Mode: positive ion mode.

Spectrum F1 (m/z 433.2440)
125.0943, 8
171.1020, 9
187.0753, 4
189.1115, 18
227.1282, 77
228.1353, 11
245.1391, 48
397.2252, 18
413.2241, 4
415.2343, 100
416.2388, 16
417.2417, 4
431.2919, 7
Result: Tentative composition C21H37O9+. RT 148 s.
Fragment ions: 171.1020 C9H15O3+ | 187.0753 C12H11O2+ | 189.1115 C9H17O4+ | 227.1282 C12H19O4+ | 245.1391 C12H21O5+ | 415.2343 C21H35O8+ (loss of H2O)

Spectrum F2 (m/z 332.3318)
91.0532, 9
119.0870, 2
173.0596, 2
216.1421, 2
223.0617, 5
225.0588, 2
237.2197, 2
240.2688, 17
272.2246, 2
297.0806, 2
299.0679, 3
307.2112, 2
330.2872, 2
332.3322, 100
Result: [M]+ of C23H42N: Benzyl-dimethyl-tetradecylammonium, CCCCCCCCCCCCCC[N+](C)(C)Cc1ccccc1, or an isomer much like it. Class: Benzene and substituted derivatives. RT 163 s.
Possible structures (probability): Benzyl-dimethyl-tetradecylammonium, CCCCCCCCCCCCCC[N+](C)(C)Cc1ccccc1 as [M]+ (43%) | N-benzylhexadecan-1-amine, CCCCCCCCCCCCCCCCNCc1ccccc1 as [M+H]+ (4%) | other (53%)
Fragment ions: 91.0532 C7H7+ | 240.2688 C16H34N+ (loss of C7H8) | 332.3322 C23H42N+ (precursor)

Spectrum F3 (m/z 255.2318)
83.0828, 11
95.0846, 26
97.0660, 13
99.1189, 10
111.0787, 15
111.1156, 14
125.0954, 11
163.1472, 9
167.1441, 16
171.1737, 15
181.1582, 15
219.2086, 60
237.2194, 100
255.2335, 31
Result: Ion formula C16H31O2+; adduct and structure open. RT 163 s.
Fragment ions: 95.0846 C7H11+ | 111.1156 C8H15+ | 125.0954 C8H13O+ | 167.1441 C11H19O+ (loss of C5H12O) | 171.1737 C11H23O+ (loss of C5H8O) | 181.1582 C12H21O+ (loss of C4H10O) | 237.2194 C16H29O+ (loss of H2O) | 255.2335 C16H31O2+ (precursor)

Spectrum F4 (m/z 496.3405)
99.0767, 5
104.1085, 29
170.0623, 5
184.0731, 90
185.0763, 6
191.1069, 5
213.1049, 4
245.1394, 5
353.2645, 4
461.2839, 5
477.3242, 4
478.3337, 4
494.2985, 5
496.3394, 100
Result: Ion formula C24H51NO7P+; adduct and structure open. Class: Glycerophospholipids. RT 165 s.
Fragment ions: 184.0731 C5H15NO4P+ | 191.1069 C12H15O2+ | 496.3394 C24H51NO7P+ (precursor)

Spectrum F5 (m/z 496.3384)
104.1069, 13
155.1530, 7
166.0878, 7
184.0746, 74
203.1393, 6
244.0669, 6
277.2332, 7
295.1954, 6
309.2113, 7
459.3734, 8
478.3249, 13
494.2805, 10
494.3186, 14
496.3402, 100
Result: [M+H]+ of LPC 16:0, C24H50NO7P (rule-based lipid annotation). RT 165 s.
Fragment ions: 104.1069 C5H14NO+ | 184.0746 C12H10NO+ | 496.3402 C24H51NO7P+ (precursor)

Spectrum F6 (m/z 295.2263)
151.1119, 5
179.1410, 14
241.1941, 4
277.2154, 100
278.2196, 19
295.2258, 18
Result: C18H31O3+; most likely C18H30O3 as [M+H]+. No structure assigned. RT 166 s.
Fragment ions: 151.1119 C10H15O+ | 241.1941 C18H25+ (loss of 3 H2O) | 277.2154 C18H29O2+ (loss of H2O) | 295.2258 C18H31O3+ (precursor)

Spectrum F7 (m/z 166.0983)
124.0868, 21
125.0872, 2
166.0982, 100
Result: C8H12N3O+; most likely C8H11N3O as [M+H]+. No structure assigned. Class: Organonitrogen compounds. RT 429 s.
Possible structures for C8H11N3O [M+H]+ (probability): N-(4,6-dimethylpyrimidin-2-yl)acetamide, CC(=O)Nc1nc(C)cc(C)n1 (5%) | N-(2,5-dimethylpyrimidin-4-yl)acetamide, CC(=O)Nc1nc(C)ncc1C (in silico) (5%) | other (90%)
Fragment ions: 124.0868 C6H10N3+ (loss of C2H2O) | 166.0982 C8H12N3O+ (precursor)

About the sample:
Mass spectrometer: maXis
Run type: blank
Dataset: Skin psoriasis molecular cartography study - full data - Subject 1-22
